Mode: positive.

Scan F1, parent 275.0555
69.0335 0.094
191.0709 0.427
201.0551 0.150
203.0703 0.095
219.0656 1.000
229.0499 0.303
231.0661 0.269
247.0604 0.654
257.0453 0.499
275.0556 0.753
C14H11O6+; most likely C14H10O6 as [M+H]+. No structure assigned. RT = 88 s.
Chance of each structure for C14H10O6 [M+H]+: 3,4,8,9-tetrahydroxy-1-methylbenzo[c]chromen-6-one, Cc1cc(O)c(O)c2oc(=O)c3cc(O)c(O)cc3c12 (0.06); 3,4,9,10-tetrahydroxy-8-methylbenzo[c]chromen-6-one, Cc1cc2c(=O)oc3c(O)c(O)ccc3c2c(O)c1O (0.04); 1,2,3-trihydroxy-6-methoxyxanthen-9-one, COc1ccc2c(=O)c3c(O)c(O)c(O)cc3oc2c1 (0.04); none of these (0.86)
Fragment ions: 69.0335 C4H5O+; 191.0709 C11H11O3+ (C3O3 lost); 201.0551 C12H9O3+ (C2H2O3 lost); 203.0703 C12H11O3+ (C2O3 lost); 219.0656 C12H11O4+ (C2O2 lost); 229.0499 C13H9O4+ (CH2O2 lost); 231.0661 C13H11O4+ (CO2 lost); 247.0604 C13H11O5+ (CO lost); 257.0453 C14H9O5+ (H2O lost); 275.0556 precursor

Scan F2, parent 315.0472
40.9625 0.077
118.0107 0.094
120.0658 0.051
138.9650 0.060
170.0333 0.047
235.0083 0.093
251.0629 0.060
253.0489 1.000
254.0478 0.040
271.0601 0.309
C14H12NaO7+; most likely C14H12O7 as [M+Na]+. No structure assigned. This ion alone may not settle the call. RT = 31 s.
Fragment ions: 138.9650 C3NaO5+ (C11H12O2 lost); 253.0489 C13H10NaO4+ (CH2O3 lost); 271.0601 C13H12NaO5+ (CO2 lost)

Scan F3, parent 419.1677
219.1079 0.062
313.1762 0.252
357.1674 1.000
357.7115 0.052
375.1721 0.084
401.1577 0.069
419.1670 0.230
C20H28NaO8+; most likely C20H28O8 as [M+Na]+. No structure assigned. RT = 138 s.
Chance of each structure for C20H28O8 [M+Na]+: C=C1C2=CC(=O)C(C)(CC3OC(O)(C(C)CC)C(C)(C(=O)O)C3C(O)C1O)O2 (0.10); none of these (0.90)
Fragment ions: 313.1762 C18H26NaO3+ (C2H2O5 lost); 357.1674 C19H26NaO5+ (CH2O3 lost); 401.1577 C20H26NaO7+ (H2O lost); 419.1670 precursor

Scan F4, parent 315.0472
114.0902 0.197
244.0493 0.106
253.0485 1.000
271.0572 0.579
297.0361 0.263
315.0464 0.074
C14H12NaO7+; most likely C14H12O7 as [M+Na]+. No structure assigned. This ion alone may not settle the call. RT = 38 s.
Fragment ions: 253.0485 C13H10NaO4+ (CH2O3 lost); 271.0572 C13H12NaO5+ (CO2 lost); 297.0361 C14H10NaO6+ (H2O lost); 315.0464 precursor

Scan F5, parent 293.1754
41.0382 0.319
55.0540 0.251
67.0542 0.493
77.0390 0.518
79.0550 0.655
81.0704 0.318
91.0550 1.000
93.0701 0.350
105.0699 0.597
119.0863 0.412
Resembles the [M+H]+ spectrum of 3-methylidene-4-[(E)-3-methyl-4-(4-methyl-5-oxooxolan-2-yl)but-2-enyl]oxolan-2-one (C=C1C(=O)OCC1CC=C(C)CC1CC(C)C(=O)O1, m/z 265.1434); the precursor differs by +C2H4. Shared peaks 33, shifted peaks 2. Formula C17H24O4, [M+H]+. The link is tentative. RT = 151 s.
Fragment ions: 41.0382 C3H5+; 55.0540 C4H7+; 67.0542 C5H7+; 77.0390 C6H5+; 79.0550 C6H7+; 81.0704 C6H9+; 91.0550 C7H7+; 93.0701 C7H9+; 105.0699 C8H9+ (C9H16O4 lost); 119.0863 C9H11+ (C8H14O4 lost)

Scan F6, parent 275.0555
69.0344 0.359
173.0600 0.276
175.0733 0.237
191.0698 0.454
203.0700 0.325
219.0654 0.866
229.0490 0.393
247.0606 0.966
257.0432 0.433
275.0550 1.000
Ion formula probably C14H11O6+. RT = 81 s.
Chance of each structure for C14H10O6 [M+H]+: 3,4,8,9-tetrahydroxy-1-methylbenzo[c]chromen-6-one, Cc1cc(O)c(O)c2oc(=O)c3cc(O)c(O)cc3c12 (0.06); 3,4,9,10-tetrahydroxy-8-methylbenzo[c]chromen-6-one, Cc1cc2c(=O)oc3c(O)c(O)ccc3c2c(O)c1O (0.04); 1,2,3-trihydroxy-6-methoxyxanthen-9-one, COc1ccc2c(=O)c3c(O)c(O)c(O)cc3oc2c1 (0.04); none of these (0.86)
Fragment ions: 69.0344 C4H5O+; 173.0600 C11H9O2+ (C3H2O4 lost); 175.0733 C11H11O2+ (C3O4 lost); 191.0698 C11H11O3+ (C3O3 lost); 203.0700 C12H11O3+ (C2O3 lost); 219.0654 C12H11O4+ (C2O2 lost); 229.0490 C13H9O4+ (CH2O2 lost); 247.0606 C13H11O5+ (CO lost); 257.0432 C14H9O5+ (H2O lost); 275.0550 precursor

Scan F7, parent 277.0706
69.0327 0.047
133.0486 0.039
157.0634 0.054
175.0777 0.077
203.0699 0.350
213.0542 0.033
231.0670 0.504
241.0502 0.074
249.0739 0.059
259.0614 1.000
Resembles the [M+H]+ spectrum of Oxyresveratrol (Oc1cc(O)cc(C=Cc2ccc(O)cc2O)c1, m/z 245.0808); the precursor differs by +O2. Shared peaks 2, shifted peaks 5. Ion C14H13O6+, neutral C14H12O6. Reads as two more oxygens. The link is tentative. RT = 48 s.
Fragment ions: 157.0634 C11H9O+ (C3H4O5 lost); 203.0699 C12H11O3+ (C2H2O3 lost); 213.0542 C13H9O3+ (CH2O2 + H2O lost); 231.0670 C13H11O4+ (CH2O2 lost); 241.0502 C14H9O4+ (2 H2O lost); 249.0739 C13H13O5+ (CO lost); 259.0614 C14H11O5+ (H2O lost)

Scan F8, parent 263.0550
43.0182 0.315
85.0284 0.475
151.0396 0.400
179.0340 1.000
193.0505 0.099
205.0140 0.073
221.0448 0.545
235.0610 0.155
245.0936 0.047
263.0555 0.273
C13H11O6+; most likely C13H10O6 as [M+H]+. No structure assigned. RT = 52 s.
Chance of each structure for C13H10O6 [M+H]+: CC1=CC(=O)C(=Cc2c(O)cc(C)oc2=O)C(=O)O1 (0.34); Erubescenschromone A, CC1=CC(=O)C2(COc3cc(O)c(O)cc3C2=O)O1 (0.06); none of these (0.60)
Fragment ions: 43.0182 C2H3O+; 85.0284 C4H5O2+ (C9H6O4 lost); 151.0396 C8H7O3+ (C5H4O3 lost); 179.0340 C9H7O4+ (C4H4O2 lost); 193.0505 C10H9O4+ (C3H2O2 lost); 221.0448 C11H9O5+ (C2H2O lost); 235.0610 C12H11O5+ (CO lost); 263.0555 precursor

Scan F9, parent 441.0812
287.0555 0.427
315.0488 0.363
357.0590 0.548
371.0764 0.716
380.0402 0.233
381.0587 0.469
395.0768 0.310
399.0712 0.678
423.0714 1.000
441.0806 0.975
C22H17O10+; most likely C22H16O10 as [M+H]+. No structure assigned. RT = 92 s.
Fragment ions: 287.0555 C15H11O6+ (C7H6O4 lost); 315.0488 C16H11O7+ (C6H6O3 lost); 357.0590 C18H13O8+ (C4H4O2 lost); 371.0764 C19H15O8+ (C3H2O2 lost); 381.0587 C20H13O8+ (C2H4O2 lost); 395.0768 C21H15O8+ (CH2O2 lost); 399.0712 C20H15O9+ (C2H2O lost); 423.0714 C22H15O9+ (H2O lost); 441.0806 precursor

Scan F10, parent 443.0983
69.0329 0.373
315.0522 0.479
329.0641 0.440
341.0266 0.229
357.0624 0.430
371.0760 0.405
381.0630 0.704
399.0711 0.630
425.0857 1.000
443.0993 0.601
C22H19O10+; most likely C22H18O10 as [M+H]+. No structure assigned. RT = 83 s.
Fragment ions: 69.0329 C4H5O+; 315.0522 C16H11O7+ (C6H8O3 lost); 329.0641 C17H13O7+ (C5H6O3 lost); 341.0266 C17H9O8+ (C5H10O2 lost); 357.0624 C18H13O8+ (C4H6O2 lost); 371.0760 C19H15O8+ (C3H4O2 lost); 381.0630 C20H13O8+ (C2H6O2 lost); 399.0711 C20H15O9+ (C2H4O lost); 425.0857 C22H17O9+ (H2O lost); 443.0993 precursor

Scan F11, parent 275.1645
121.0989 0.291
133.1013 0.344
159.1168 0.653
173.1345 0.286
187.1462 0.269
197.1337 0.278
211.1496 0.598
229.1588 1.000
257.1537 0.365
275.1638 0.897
The ion is C17H23O3+. RT = 154 s.
Fragment ions: 133.1013 C10H13+ (C7H10O3 lost); 159.1168 C12H15+ (C5H8O3 lost); 187.1462 C14H19+ (C3H4O3 lost); 197.1337 C15H17+ (C2H6O3 lost); 211.1496 C16H19+ (CH2O2 + H2O lost); 229.1588 C16H21O+ (CH2O2 lost); 257.1537 C17H21O2+ (H2O lost); 275.1638 precursor

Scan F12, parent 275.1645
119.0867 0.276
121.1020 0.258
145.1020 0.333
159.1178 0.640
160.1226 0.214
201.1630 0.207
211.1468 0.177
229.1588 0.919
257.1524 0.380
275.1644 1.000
The ion is C17H23O3+. RT = 151 s.
Fragment ions: 119.0867 C9H11+ (C8H12O3 lost); 121.1020 C9H13+ (C8H10O3 lost); 145.1020 C11H13+ (C6H10O3 lost); 159.1178 C12H15+ (C5H8O3 lost); 201.1630 C15H21+ (C2H2O3 lost); 211.1468 C16H19+ (CH2O2 + H2O lost); 229.1588 C16H21O+ (CH2O2 lost); 257.1524 C17H21O2+ (H2O lost); 275.1644 precursor

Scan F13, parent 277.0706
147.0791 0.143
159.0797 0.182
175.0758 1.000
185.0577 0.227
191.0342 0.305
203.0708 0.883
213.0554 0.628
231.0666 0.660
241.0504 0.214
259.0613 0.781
C14H13O6+; most likely C14H12O6 as [M+H]+. No structure assigned. RT = 48 s.
Fragment ions: 147.0791 C10H11O+ (C4H2O5 lost); 159.0797 C11H11O+ (C3H2O5 lost); 175.0758 C11H11O2+ (C3H2O4 lost); 185.0577 C12H9O2+ (C2H4O4 lost); 191.0342 C10H7O4+ (C4H6O2 lost); 203.0708 C12H11O3+ (C2H2O3 lost); 213.0554 C13H9O3+ (CH2O2 + H2O lost); 231.0666 C13H11O4+ (CH2O2 lost); 241.0504 C14H9O4+ (2 H2O lost); 259.0613 C14H11O5+ (H2O lost)

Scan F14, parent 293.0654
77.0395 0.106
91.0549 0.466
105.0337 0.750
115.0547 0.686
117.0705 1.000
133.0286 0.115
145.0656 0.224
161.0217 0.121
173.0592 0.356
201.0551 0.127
C14H13O7+; most likely C14H12O7 as [M+H]+. No structure assigned. RT = 33 s.
Fragment ions: 77.0395 C6H5+; 91.0549 C7H7+; 105.0337 C7H5O+ (C7H8O6 lost); 115.0547 C9H7+ (C5H6O7 lost); 117.0705 C9H9+ (C5H4O7 lost); 133.0286 C8H5O2+ (C6H8O5 lost); 145.0656 C10H9O+ (C4H4O6 lost); 161.0217 C9H5O3+ (C5H8O4 lost); 173.0592 C11H9O2+ (C3H4O5 lost); 201.0551 C12H9O3+ (C2H4O4 lost)

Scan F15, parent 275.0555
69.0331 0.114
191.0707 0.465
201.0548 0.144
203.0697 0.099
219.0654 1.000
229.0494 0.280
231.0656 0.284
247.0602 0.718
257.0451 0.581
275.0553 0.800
C14H11O6+; most likely C14H10O6 as [M+H]+. No structure assigned. RT = 84 s.
Chance of each structure for C14H10O6 [M+H]+: 3,4,8,9-tetrahydroxy-1-methylbenzo[c]chromen-6-one, Cc1cc(O)c(O)c2oc(=O)c3cc(O)c(O)cc3c12 (0.06); 3,4,9,10-tetrahydroxy-8-methylbenzo[c]chromen-6-one, Cc1cc2c(=O)oc3c(O)c(O)ccc3c2c(O)c1O (0.04); 1,2,3-trihydroxy-6-methoxyxanthen-9-one, COc1ccc2c(=O)c3c(O)c(O)c(O)cc3oc2c1 (0.04); none of these (0.86)
Fragment ions: 69.0331 C4H5O+; 191.0707 C11H11O3+ (C3O3 lost); 201.0548 C12H9O3+ (C2H2O3 lost); 203.0697 C12H11O3+ (C2O3 lost); 219.0654 C12H11O4+ (C2O2 lost); 229.0494 C13H9O4+ (CH2O2 lost); 231.0656 C13H11O4+ (CO2 lost); 247.0602 C13H11O5+ (CO lost); 257.0451 C14H9O5+ (H2O lost); 275.0553 precursor

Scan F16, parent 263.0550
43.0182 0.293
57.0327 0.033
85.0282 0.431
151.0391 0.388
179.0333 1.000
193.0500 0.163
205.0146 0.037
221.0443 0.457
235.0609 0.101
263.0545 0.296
C13H11O6+; most likely C13H10O6 as [M+H]+. No structure assigned. RT = 54 s.
Chance of each structure for C13H10O6 [M+H]+: CC1=CC(=O)C(=Cc2c(O)cc(C)oc2=O)C(=O)O1 (0.34); Erubescenschromone A, CC1=CC(=O)C2(COc3cc(O)c(O)cc3C2=O)O1 (0.06); none of these (0.60)
Fragment ions: 43.0182 C2H3O+; 85.0282 C4H5O2+ (C9H6O4 lost); 151.0391 C8H7O3+ (C5H4O3 lost); 179.0333 C9H7O4+ (C4H4O2 lost); 193.0500 C10H9O4+ (C3H2O2 lost); 221.0443 C11H9O5+ (C2H2O lost); 235.0609 C12H11O5+ (CO lost); 263.0545 precursor

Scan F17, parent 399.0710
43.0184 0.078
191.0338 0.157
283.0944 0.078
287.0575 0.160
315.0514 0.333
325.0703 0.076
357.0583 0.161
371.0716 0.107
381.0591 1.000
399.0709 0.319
C20H15O9+; most likely C20H14O9 as [M+H]+. No structure assigned. RT = 95 s.
Fragment ions: 43.0184 C2H3O+; 191.0338 C10H7O4+; 283.0944 C17H15O4+ (C3O5 lost); 287.0575 C15H11O6+ (C5H4O3 lost); 315.0514 C16H11O7+ (C4H4O2 lost); 325.0703 C18H13O6+ (C2H2O3 lost); 357.0583 C18H13O8+ (C2H2O lost); 371.0716 C19H15O8+ (CO lost); 381.0591 C20H13O8+ (H2O lost); 399.0709 precursor

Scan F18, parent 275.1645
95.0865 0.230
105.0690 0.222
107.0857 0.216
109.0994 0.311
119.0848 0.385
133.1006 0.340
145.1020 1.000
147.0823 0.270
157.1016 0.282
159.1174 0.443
The ion is C17H23O3+. RT = 151 s.
Fragment ions: 95.0865 C7H11+ (C10H12O3 lost); 105.0690 C8H9+ (C9H14O3 lost); 107.0857 C8H11+ (C9H12O3 lost); 109.0994 C8H13+ (C9H10O3 lost); 119.0848 C9H11+ (C8H12O3 lost); 133.1006 C10H13+ (C7H10O3 lost); 145.1020 C11H13+ (C6H10O3 lost); 157.1016 C12H13+ (C5H10O3 lost); 159.1174 C12H15+ (C5H8O3 lost)

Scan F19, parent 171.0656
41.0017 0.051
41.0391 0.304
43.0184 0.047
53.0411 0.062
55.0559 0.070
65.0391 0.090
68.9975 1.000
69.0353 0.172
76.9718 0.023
C8H11O4+; most likely C8H10O4 as [M+H]+. No structure assigned. RT = 45 s.
Chance of each structure for C8H10O4 [M+H]+: methyl 4-cyclopropyl-2,4-dioxobutanoate, COC(=O)C(=O)CC(=O)C1CC1 (0.07); methyl 2-hydroxy-4-oxocyclohex-2-ene-1-carboxylate, COC(=O)C1CCC(=O)C=C1O (0.05); methyl 2,6-dioxocyclohexane-1-carboxylate, COC(=O)C1C(=O)CCCC1=O (0.03); none of these (0.85)
Fragment ions: 41.0017 C2HO+ (C6H10O3 lost); 41.0391 C3H5+ (C5H6O4 lost); 43.0184 C2H3O+ (C6H8O3 lost); 55.0559 C4H7+ (C4H4O4 lost); 65.0391 C5H5+ (C3H6O4 lost); 68.9975 C3HO2+ (C5H10O2 lost)

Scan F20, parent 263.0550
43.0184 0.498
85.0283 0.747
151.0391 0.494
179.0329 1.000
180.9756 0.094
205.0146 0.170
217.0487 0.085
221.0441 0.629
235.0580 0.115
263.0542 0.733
C13H11O6+; most likely C13H10O6 as [M+H]+. No structure assigned. RT = 56 s.
Chance of each structure for C13H10O6 [M+H]+: CC1=CC(=O)C(=Cc2c(O)cc(C)oc2=O)C(=O)O1 (0.34); Erubescenschromone A, CC1=CC(=O)C2(COc3cc(O)c(O)cc3C2=O)O1 (0.06); none of these (0.60)
Fragment ions: 43.0184 C2H3O+; 85.0283 C4H5O2+ (C9H6O4 lost); 151.0391 C8H7O3+ (C5H4O3 lost); 179.0329 C9H7O4+ (C4H4O2 lost); 217.0487 C12H9O4+ (CH2O2 lost); 221.0441 C11H9O5+ (C2H2O lost); 235.0580 C12H11O5+ (CO lost); 263.0542 precursor

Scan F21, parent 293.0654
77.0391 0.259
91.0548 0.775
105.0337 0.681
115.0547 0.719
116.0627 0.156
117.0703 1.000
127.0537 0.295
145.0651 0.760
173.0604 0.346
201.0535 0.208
C14H13O7+; most likely C14H12O7 as [M+H]+. No structure assigned. RT = 37 s.
Fragment ions: 77.0391 C6H5+; 91.0548 C7H7+; 105.0337 C7H5O+ (C7H8O6 lost); 115.0547 C9H7+ (C5H6O7 lost); 117.0703 C9H9+ (C5H4O7 lost); 127.0537 C10H7+ (C4H6O7 lost); 145.0651 C10H9O+ (C4H4O6 lost); 173.0604 C11H9O2+ (C3H4O5 lost); 201.0535 C12H9O3+ (C2H4O4 lost)

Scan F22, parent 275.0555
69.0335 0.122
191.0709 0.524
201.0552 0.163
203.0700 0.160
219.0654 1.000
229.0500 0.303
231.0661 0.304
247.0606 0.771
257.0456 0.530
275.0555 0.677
C14H11O6+; most likely C14H10O6 as [M+H]+. No structure assigned. RT = 91 s.
Chance of each structure for C14H10O6 [M+H]+: 3,4,8,9-tetrahydroxy-1-methylbenzo[c]chromen-6-one, Cc1cc(O)c(O)c2oc(=O)c3cc(O)c(O)cc3c12 (0.06); 3,4,9,10-tetrahydroxy-8-methylbenzo[c]chromen-6-one, Cc1cc2c(=O)oc3c(O)c(O)ccc3c2c(O)c1O (0.04); 1,2,3-trihydroxy-6-methoxyxanthen-9-one, COc1ccc2c(=O)c3c(O)c(O)c(O)cc3oc2c1 (0.04); none of these (0.86)
Fragment ions: 69.0335 C4H5O+; 191.0709 C11H11O3+ (C3O3 lost); 201.0552 C12H9O3+ (C2H2O3 lost); 203.0700 C12H11O3+ (C2O3 lost); 219.0654 C12H11O4+ (C2O2 lost); 229.0500 C13H9O4+ (CH2O2 lost); 231.0661 C13H11O4+ (CO2 lost); 247.0606 C13H11O5+ (CO lost); 257.0456 C14H9O5+ (H2O lost); 275.0555 precursor

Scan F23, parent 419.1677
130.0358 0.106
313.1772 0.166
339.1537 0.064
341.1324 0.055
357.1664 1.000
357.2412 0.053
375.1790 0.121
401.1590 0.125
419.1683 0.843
C20H28NaO8+; most likely C20H28O8 as [M+Na]+. No structure assigned. RT = 134 s.
Chance of each structure for C20H28O8 [M+Na]+: C=C1C2=CC(=O)C(C)(CC3OC(O)(C(C)CC)C(C)(C(=O)O)C3C(O)C1O)O2 (0.10); none of these (0.90)
Fragment ions: 313.1772 C18H26NaO3+ (C2H2O5 lost); 339.1537 C19H24NaO4+ (CH4O4 lost); 341.1324 C18H22NaO5+ (C2H6O3 lost); 357.1664 C19H26NaO5+ (CH2O3 lost); 375.1790 C19H28NaO6+ (CO2 lost); 401.1590 C20H26NaO7+ (H2O lost); 419.1683 precursor

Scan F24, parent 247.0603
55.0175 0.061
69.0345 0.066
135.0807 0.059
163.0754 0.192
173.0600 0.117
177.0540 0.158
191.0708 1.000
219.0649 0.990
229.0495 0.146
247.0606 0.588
The ion is C13H11O5+. RT = 85 s.
Fragment ions: 55.0175 C3H3O+ (C10H8O4 lost); 69.0345 C4H5O+ (C9H6O4 lost); 163.0754 C10H11O2+ (C3O3 lost); 173.0600 C11H9O2+ (C2H2O3 lost); 177.0540 C10H9O3+ (C3H2O2 lost); 191.0708 C11H11O3+ (C2O2 lost); 219.0649 C12H11O4+ (CO lost); 229.0495 C13H9O4+ (H2O lost); 247.0606 precursor

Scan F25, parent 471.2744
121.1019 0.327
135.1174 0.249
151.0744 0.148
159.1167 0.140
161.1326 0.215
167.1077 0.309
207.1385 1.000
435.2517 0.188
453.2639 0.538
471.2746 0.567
The ion is C28H39O6+. RT = 152 s.
Fragment ions: 121.1019 C9H13+; 135.1174 C10H15+; 151.0744 C9H11O2+; 159.1167 C12H15+; 161.1326 C12H17+; 167.1077 C10H15O2+; 207.1385 C13H19O2+; 435.2517 C28H35O4+ (2 H2O lost); 453.2639 C28H37O5+ (H2O lost); 471.2746 precursor

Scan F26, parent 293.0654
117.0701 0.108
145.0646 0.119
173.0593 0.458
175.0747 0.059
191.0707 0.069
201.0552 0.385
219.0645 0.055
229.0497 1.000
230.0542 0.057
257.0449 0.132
C14H13O7+; most likely C14H12O7 as [M+H]+. No structure assigned. RT = 39 s.
Fragment ions: 117.0701 C9H9+ (C5H4O7 lost); 145.0646 C10H9O+ (C4H4O6 lost); 173.0593 C11H9O2+ (C3H4O5 lost); 175.0747 C11H11O2+ (C3H2O5 lost); 191.0707 C11H11O3+ (C3H2O4 lost); 201.0552 C12H9O3+ (C2H4O4 lost); 219.0645 C12H11O4+ (C2H2O3 lost); 229.0497 C13H9O4+ (CH2O2 + H2O lost); 257.0449 C14H9O5+ (2 H2O lost)

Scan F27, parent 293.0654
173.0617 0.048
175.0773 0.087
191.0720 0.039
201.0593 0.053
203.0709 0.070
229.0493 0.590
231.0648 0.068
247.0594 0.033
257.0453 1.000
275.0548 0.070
C14H13O7+; most likely C14H12O7 as [M+H]+. No structure assigned. RT = 39 s.
Fragment ions: 203.0709 C12H11O3+ (C2H2O4 lost); 229.0493 C13H9O4+ (CH2O2 + H2O lost); 231.0648 C13H11O4+ (CH2O3 lost); 257.0453 C14H9O5+ (2 H2O lost); 275.0548 C14H11O6+ (H2O lost)

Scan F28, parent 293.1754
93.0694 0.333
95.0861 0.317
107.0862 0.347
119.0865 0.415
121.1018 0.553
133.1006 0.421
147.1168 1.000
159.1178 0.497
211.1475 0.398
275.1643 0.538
The ion is C17H25O4+. RT = 156 s.
Fragment ions: 93.0694 C7H9+; 95.0861 C7H11+ (C10H14O4 lost); 107.0862 C8H11+ (C9H14O4 lost); 119.0865 C9H11+ (C8H14O4 lost); 121.1018 C9H13+ (C8H12O4 lost); 133.1006 C10H13+ (C7H12O4 lost); 147.1168 C11H15+ (C6H10O4 lost); 159.1178 C12H15+ (C5H10O4 lost); 211.1475 C16H19+ (CH6O4 lost); 275.1643 C17H23O3+ (H2O lost)

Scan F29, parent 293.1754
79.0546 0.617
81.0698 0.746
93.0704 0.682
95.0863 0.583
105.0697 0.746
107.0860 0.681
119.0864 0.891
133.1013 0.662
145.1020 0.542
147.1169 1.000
The ion is C17H25O4+. RT = 151 s.
Fragment ions: 79.0546 C6H7+; 81.0698 C6H9+; 93.0704 C7H9+; 95.0863 C7H11+ (C10H14O4 lost); 105.0697 C8H9+ (C9H16O4 lost); 107.0860 C8H11+ (C9H14O4 lost); 119.0864 C9H11+ (C8H14O4 lost); 133.1013 C10H13+ (C7H12O4 lost); 145.1020 C11H13+ (C6H12O4 lost); 147.1169 C11H15+ (C6H10O4 lost)

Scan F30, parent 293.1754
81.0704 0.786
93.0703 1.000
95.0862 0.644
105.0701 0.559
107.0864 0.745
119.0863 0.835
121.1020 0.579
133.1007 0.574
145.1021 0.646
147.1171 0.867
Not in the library, but it fragments like 3-HYDROXY-4-(SUCCIN-2-YL)-CARYOLANE delta-LACTONE (CC12CCC3C(CC3(C)C)C3(C1)OC(=O)CC(C(=O)O)C3CC2) offset by -28.0313 = -C2H4. (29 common, 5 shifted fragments) Ion C17H25O4+, neutral C17H24O4. Treat the relationship as a lead only. RT = 153 s.
Fragment ions: 81.0704 C6H9+; 93.0703 C7H9+; 95.0862 C7H11+ (C10H14O4 lost); 105.0701 C8H9+ (C9H16O4 lost); 107.0864 C8H11+ (C9H14O4 lost); 119.0863 C9H11+ (C8H14O4 lost); 121.1020 C9H13+ (C8H12O4 lost); 133.1007 C10H13+ (C7H12O4 lost); 145.1021 C11H13+ (C6H12O4 lost); 147.1171 C11H15+ (C6H10O4 lost)

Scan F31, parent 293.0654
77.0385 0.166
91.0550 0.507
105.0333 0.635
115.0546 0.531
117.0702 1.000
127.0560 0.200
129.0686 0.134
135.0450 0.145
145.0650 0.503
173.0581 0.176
C14H13O7+; most likely C14H12O7 as [M+H]+. No structure assigned. RT = 39 s.
Fragment ions: 77.0385 C6H5+; 91.0550 C7H7+; 105.0333 C7H5O+ (C7H8O6 lost); 115.0546 C9H7+ (C5H6O7 lost); 117.0702 C9H9+ (C5H4O7 lost); 129.0686 C10H9+ (C4H4O7 lost); 135.0450 C8H7O2+ (C6H6O5 lost); 145.0650 C10H9O+ (C4H4O6 lost); 173.0581 C11H9O2+ (C3H4O5 lost)

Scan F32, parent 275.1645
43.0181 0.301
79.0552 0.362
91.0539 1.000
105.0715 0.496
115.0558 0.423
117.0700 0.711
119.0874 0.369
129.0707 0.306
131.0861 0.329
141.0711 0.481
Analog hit: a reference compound | C=C1C(=O)OC2C1CCC(C)C(CCC(=O)O)C2(C)O | [M+H-2H2O]+ | delta +28.0313 | +C2H4. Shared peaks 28, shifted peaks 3. That gives C17H23O3+. The link is tentative. Possibly an in-source product of F28. RT = 154 s.
Fragment ions: 43.0181 C2H3O+; 79.0552 C6H7+ (C11H16O3 lost); 91.0539 C7H7+ (C10H16O3 lost); 105.0715 C8H9+ (C9H14O3 lost); 115.0558 C9H7+ (C8H16O3 lost); 117.0700 C9H9+ (C8H14O3 lost); 129.0707 C10H9+ (C7H14O3 lost); 131.0861 C10H11+ (C7H12O3 lost); 141.0711 C11H9+ (C6H14O3 lost)

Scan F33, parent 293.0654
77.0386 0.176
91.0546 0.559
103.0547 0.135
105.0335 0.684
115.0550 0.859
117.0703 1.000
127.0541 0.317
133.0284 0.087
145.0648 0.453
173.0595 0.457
C14H13O7+; most likely C14H12O7 as [M+H]+. No structure assigned. RT = 35 s.
Fragment ions: 77.0386 C6H5+; 91.0546 C7H7+; 103.0547 C8H7+ (C6H6O7 lost); 105.0335 C7H5O+ (C7H8O6 lost); 115.0550 C9H7+ (C5H6O7 lost); 117.0703 C9H9+ (C5H4O7 lost); 127.0541 C10H7+ (C4H6O7 lost); 133.0284 C8H5O2+ (C6H8O5 lost); 145.0648 C10H9O+ (C4H4O6 lost); 173.0595 C11H9O2+ (C3H4O5 lost)

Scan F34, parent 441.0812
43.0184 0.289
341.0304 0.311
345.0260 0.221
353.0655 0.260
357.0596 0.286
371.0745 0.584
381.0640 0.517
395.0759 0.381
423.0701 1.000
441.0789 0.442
C22H17O10+; most likely C22H16O10 as [M+H]+. No structure assigned. RT = 94 s.
Fragment ions: 43.0184 C2H3O+; 341.0304 C17H9O8+ (C5H8O2 lost); 345.0260 C16H9O9+ (C6H8O lost); 353.0655 C19H13O7+ (C3H4O3 lost); 357.0596 C18H13O8+ (C4H4O2 lost); 371.0745 C19H15O8+ (C3H2O2 lost); 395.0759 C21H15O8+ (CH2O2 lost); 423.0701 C22H15O9+ (H2O lost); 441.0789 precursor

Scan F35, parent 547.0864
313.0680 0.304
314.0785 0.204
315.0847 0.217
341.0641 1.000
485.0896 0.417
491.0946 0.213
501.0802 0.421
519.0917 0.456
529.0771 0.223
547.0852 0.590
C28H19O12+; most likely C28H18O12 as [M+H]+. No structure assigned. RT = 136 s.
Chance of each structure for C28H18O12 [M+H]+: CC1Cc2cc(O)c3c(c2C(=O)O1)C(=O)C(O)=C(C1=C(O)C(=O)c2c(c(O)cc4c2C(=O)OC(C)C4)C1=O)C3=O (0.21); Bisnorxanthomegnin, CC1Cc2cc3c(c(O)c2C(=O)O1)C(O)=C(C1=C(O)c2c(cc4c(c2O)C(=O)OC(C)C4)C(=O)C1=O)C(=O)C3=O (0.16); O=C1C=C(O)C(=C2C(=O)C(c3c(O)cc(O)c(-c4cc(O)cc(O)c4)c3O)=C2O)C(O)=C1c1cc(O)cc(O)c1 (0.09); none of these (0.54)
Fragment ions: 313.0680 C17H13O6+; 341.0641 C18H13O7+; 485.0896 C27H17O9+ (CH2O3 lost); 491.0946 C26H19O10+ (C2O2 lost); 501.0802 C27H17O10+ (CH2O2 lost); 519.0917 C27H19O11+ (CO lost); 529.0771 C28H17O11+ (H2O lost); 547.0852 precursor

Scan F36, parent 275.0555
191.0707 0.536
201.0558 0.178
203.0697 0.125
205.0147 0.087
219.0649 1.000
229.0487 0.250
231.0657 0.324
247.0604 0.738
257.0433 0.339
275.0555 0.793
C14H11O6+; most likely C14H10O6 as [M+H]+. No structure assigned. RT = 95 s.
Chance of each structure for C14H10O6 [M+H]+: 3,4,8,9-tetrahydroxy-1-methylbenzo[c]chromen-6-one, Cc1cc(O)c(O)c2oc(=O)c3cc(O)c(O)cc3c12 (0.06); 3,4,9,10-tetrahydroxy-8-methylbenzo[c]chromen-6-one, Cc1cc2c(=O)oc3c(O)c(O)ccc3c2c(O)c1O (0.04); 1,2,3-trihydroxy-6-methoxyxanthen-9-one, COc1ccc2c(=O)c3c(O)c(O)c(O)cc3oc2c1 (0.04); none of these (0.86)
Fragment ions: 191.0707 C11H11O3+ (C3O3 lost); 201.0558 C12H9O3+ (C2H2O3 lost); 203.0697 C12H11O3+ (C2O3 lost); 219.0649 C12H11O4+ (C2O2 lost); 229.0487 C13H9O4+ (CH2O2 lost); 231.0657 C13H11O4+ (CO2 lost); 247.0604 C13H11O5+ (CO lost); 257.0433 C14H9O5+ (H2O lost); 275.0555 precursor

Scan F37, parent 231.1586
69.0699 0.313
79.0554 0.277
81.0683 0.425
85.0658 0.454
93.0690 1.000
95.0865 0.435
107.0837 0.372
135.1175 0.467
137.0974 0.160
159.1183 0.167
C12H23O4+; most likely C12H22O4 as [M+H]+. No structure assigned. RT = 67 s.
Fragment ions: 69.0699 C5H9+ (C7H14O4 lost); 79.0554 C6H7+ (C6H16O4 lost); 81.0683 C6H9+ (C6H14O4 lost); 85.0658 C5H9O+ (C7H14O3 lost); 93.0690 C7H9+ (C5H14O4 lost); 95.0865 C7H11+ (C5H12O4 lost); 107.0837 C8H11+ (C4H12O4 lost); 135.1175 C10H15+ (C2H8O4 lost); 137.0974 C9H13O+ (C3H10O3 lost)

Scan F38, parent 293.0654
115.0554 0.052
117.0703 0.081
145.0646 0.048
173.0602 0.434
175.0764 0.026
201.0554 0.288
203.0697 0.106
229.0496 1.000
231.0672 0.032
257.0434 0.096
C14H13O7+; most likely C14H12O7 as [M+H]+. No structure assigned. RT = 33 s.
Fragment ions: 115.0554 C9H7+ (C5H6O7 lost); 117.0703 C9H9+ (C5H4O7 lost); 145.0646 C10H9O+ (C4H4O6 lost); 173.0602 C11H9O2+ (C3H4O5 lost); 201.0554 C12H9O3+ (C2H4O4 lost); 203.0697 C12H11O3+ (C2H2O4 lost); 229.0496 C13H9O4+ (CH2O2 + H2O lost); 257.0434 C14H9O5+ (2 H2O lost)

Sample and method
Species: Penicillium phoeniceum
Mass spectrometer: 6545 Q-TOF LC/MS
Strain: DTO 259-B9
Extract: diluted in acetonitrile
Time: 11 days
Medium: CY90
Genotype: wild type
Project: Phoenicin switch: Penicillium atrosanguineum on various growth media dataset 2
